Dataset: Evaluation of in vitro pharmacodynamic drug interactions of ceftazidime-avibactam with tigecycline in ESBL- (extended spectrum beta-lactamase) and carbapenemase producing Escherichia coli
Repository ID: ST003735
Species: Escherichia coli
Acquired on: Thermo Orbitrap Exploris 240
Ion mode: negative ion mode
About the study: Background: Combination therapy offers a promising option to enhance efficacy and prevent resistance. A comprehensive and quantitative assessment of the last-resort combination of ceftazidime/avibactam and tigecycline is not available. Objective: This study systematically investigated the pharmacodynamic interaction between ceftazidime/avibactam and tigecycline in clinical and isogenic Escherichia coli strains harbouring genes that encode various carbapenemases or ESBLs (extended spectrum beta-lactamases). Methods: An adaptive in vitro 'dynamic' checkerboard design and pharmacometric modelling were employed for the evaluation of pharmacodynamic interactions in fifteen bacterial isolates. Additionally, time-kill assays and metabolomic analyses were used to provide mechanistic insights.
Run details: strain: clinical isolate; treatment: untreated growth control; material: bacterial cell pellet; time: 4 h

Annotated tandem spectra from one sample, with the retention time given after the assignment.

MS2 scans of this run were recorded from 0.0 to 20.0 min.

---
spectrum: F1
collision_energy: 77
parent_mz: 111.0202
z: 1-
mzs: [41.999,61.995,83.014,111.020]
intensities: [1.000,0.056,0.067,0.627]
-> Ion formula C4H3N2O2-; adduct and structure open. (p = 1.00). Retention time: 1.8 min.
Annotated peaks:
- m/z 111.020 C4H3N2O2- precursor
- m/z 41.999 CNO- (C3H3NO lost)

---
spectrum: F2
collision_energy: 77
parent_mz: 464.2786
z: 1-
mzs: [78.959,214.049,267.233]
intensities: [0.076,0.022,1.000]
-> [M-H]- of LPE 17:1, C22H44NO7P (rule-based lipid annotation). Retention time: 1.6 min.
Annotated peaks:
- m/z 267.233 C17H31O2-
- m/z 78.959 O3P-

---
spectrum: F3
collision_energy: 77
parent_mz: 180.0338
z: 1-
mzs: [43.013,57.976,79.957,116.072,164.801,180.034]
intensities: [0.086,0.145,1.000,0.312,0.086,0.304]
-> Ion C5H10NO4S-, likely [M-H]- of C5H11NO4S; structure open. (p = 0.98). Retention time: 1.8 min.
Ranked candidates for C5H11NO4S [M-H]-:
- diethylamino(oxo)methanesulfonic acid, CCN(CC)C(=O)S(=O)(=O)O 0.16
- CC(C)C(N)C(=O)S(=O)(=O)O (in silico) 0.08
- Acamprosate, CC(=O)NCCCS(=O)(=O)O 0.07
- none of these 0.69
Annotated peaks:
- m/z 180.034 C5H10NO4S- precursor
- m/z 116.072 C5H10NO2- (O2S lost)
- m/z 57.976 CNS-

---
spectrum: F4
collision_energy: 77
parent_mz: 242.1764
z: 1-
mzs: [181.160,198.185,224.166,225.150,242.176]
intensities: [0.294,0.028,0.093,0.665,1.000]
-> Ion C13H24NO3-, likely [M-H]- of C13H25NO3; structure open. Class: Fatty Acyls. (p = 1.00). Retention time: 1.6 min.
Ranked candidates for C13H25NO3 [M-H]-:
- 13-amino-13-oxotridecanoic acid, NC(=O)CCCCCCCCCCCC(=O)O (in silico) 0.17
- none of these 0.83
Annotated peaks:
- m/z 242.176 C13H24NO3- precursor
- m/z 225.150 C13H21O3- (NH3 lost)
- m/z 224.166 C13H22NO2- (H2O lost)
- m/z 181.160 C12H21O- (CH3NO2 lost)

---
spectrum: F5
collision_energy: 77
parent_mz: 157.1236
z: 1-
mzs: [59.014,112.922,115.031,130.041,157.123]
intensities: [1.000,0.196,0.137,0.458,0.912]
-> Ion C9H17O2-, likely [M-H]- of C9H18O2; structure open. (p = 0.98). Retention time: 2.6 min.
Ranked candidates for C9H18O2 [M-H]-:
- 3,5,5-trimethyl-hexanoic acid, CC(CC(=O)O)CC(C)(C)C 0.33
- Heptyl acetate, CCCCCCCOC(C)=O 0.03
- none of these 0.64
Annotated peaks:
- m/z 157.123 C9H17O2- precursor
- m/z 59.014 C2H3O2- (C7H14 lost)

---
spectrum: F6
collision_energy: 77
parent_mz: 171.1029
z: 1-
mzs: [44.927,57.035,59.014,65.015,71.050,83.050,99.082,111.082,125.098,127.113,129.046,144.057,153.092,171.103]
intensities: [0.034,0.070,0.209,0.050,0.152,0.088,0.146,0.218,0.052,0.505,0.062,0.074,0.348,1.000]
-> Ion formula C9H15O3-; adduct and structure open. (p = 1.00). Retention time: 1.6 min.
Annotated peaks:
- m/z 171.103 C9H15O3- precursor
- m/z 153.092 C9H13O2- (H2O lost)
- m/z 127.113 C8H15O- (CO2 lost)
- m/z 125.098 C8H13O- (CH2O2 lost)
- m/z 111.082 C7H11O- (C2H4O2 lost)
- m/z 99.082 C6H11O- (C3H4O2 lost)
- m/z 83.050 C5H7O- (C4H8O2 lost)
- m/z 71.050 C4H7O-
- m/z 59.014 C2H3O2-
- m/z 57.035 C3H5O-

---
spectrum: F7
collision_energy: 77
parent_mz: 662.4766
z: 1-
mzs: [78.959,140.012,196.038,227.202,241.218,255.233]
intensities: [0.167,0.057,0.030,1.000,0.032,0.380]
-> Level 3: PE 14:0_16:0 | C35H70NO8P | [M-H]-. The spectrum gives chain length, not branching or attachment site. Retention time: 1.6 min.
Annotated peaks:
- m/z 255.233 C16H31O2-
- m/z 227.202 C14H27O2-
- m/z 140.012 C2H7NO4P-
- m/z 78.959 O3P-

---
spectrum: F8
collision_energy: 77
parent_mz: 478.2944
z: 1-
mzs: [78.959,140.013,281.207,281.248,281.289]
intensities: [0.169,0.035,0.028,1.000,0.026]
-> lysophosphatidylethanolamine; LPE 18:1; C23H46NO7P; [M-H]-. Retention time: 1.6 min.
Annotated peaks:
- m/z 281.248 C18H33O2-
- m/z 78.959 O3P-
